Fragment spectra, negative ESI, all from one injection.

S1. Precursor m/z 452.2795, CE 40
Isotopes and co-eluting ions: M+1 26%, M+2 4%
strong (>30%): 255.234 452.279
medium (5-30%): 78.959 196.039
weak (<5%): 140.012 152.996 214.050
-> Assigned ions: 255.234 C16H31O2-, 78.959 O3P-. [M-H]- of LPE 16:0, C21H44NO7P (rule-based lipid annotation). tR 14.7 min.

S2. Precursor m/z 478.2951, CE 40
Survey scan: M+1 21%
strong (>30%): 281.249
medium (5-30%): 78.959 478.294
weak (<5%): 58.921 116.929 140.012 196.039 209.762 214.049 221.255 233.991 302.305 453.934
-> Peaks explained: 281.249 C18H33O2-, 78.959 O3P-. [M-H]- of LPE 18:1, C23H46NO7P (rule-based lipid annotation). The chain is known only by its carbons and double bonds. tR 14.7 min.

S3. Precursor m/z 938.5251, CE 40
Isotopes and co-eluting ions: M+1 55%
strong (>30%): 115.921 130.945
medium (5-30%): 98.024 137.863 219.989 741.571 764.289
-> No confident match or formula. tR 14.8 min.

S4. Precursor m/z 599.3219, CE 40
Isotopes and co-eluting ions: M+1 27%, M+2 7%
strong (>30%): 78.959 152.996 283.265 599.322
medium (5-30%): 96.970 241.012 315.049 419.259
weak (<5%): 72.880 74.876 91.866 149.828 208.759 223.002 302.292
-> Peaks explained: 283.265 C18H35O2-, 152.996 C3H6O5P-, 78.959 O3P-. LPI 18:0, C27H53O12P, [M-H]-; lysophosphatidylinositol by its class-specific fragments. tR 14.9 min.

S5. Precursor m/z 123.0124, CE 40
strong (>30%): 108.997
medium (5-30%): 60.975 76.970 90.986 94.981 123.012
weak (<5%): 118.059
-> Fragment formulas: 108.997 C2H5O3S-, 94.981 CH3O3S-, 90.986 C2H3O2S-, 76.970 CHO2S-, 60.975 CHOS-. Tentative composition C3H7O3S-. tR 15.0 min.

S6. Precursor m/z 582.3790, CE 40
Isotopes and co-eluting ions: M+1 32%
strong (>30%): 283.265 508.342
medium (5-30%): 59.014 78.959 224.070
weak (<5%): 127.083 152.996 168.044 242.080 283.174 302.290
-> The precursor loses C3H6O2 (methyl acetate or propionic acid) to 508.342. Marker ions: 283.265 fatty acyl carboxylate 18:0, 78.959 metaphosphate. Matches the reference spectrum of LPC 18:0: C26H54NO7P, ion [M+CH3COO]-. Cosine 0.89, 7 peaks. tR 15.3 min.

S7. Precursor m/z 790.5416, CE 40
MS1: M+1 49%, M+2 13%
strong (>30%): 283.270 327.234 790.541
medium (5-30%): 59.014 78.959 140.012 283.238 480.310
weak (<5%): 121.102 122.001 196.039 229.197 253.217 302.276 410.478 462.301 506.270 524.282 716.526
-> Peaks explained: 480.310 C23H47NO7P-, 327.234 C22H31O2-, 140.012 C2H7NO4P-, 78.959 O3P-. C45H77NO8P-; most likely C45H78NO8P as [M-H]-. No structure assigned. Likely class: Glycerophospholipids. tR 15.4 min.

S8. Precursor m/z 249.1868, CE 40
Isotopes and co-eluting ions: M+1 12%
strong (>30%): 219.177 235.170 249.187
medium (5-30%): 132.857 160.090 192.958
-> Main product ions: 235.170 C15H23O2-, 219.177 C15H23O-. The ion is C16H25O2-. tR 15.6 min.

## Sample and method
Organism or sample type: Mus musculus
Instrument: Thermo Q Exactive HF hybrid Orbitrap
Preparation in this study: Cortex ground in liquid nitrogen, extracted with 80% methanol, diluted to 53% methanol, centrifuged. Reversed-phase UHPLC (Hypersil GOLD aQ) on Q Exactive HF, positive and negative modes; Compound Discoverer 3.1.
Sample: material: anterior cingulate cortex; genotype: Shank3b knockout; sample source: Anterior Cingulate Cortex; treatment: KO; chromatography: Reversed phase; Thermo Hypersil GOLD aQ (100 x 2.1mm,1.9um)
Study: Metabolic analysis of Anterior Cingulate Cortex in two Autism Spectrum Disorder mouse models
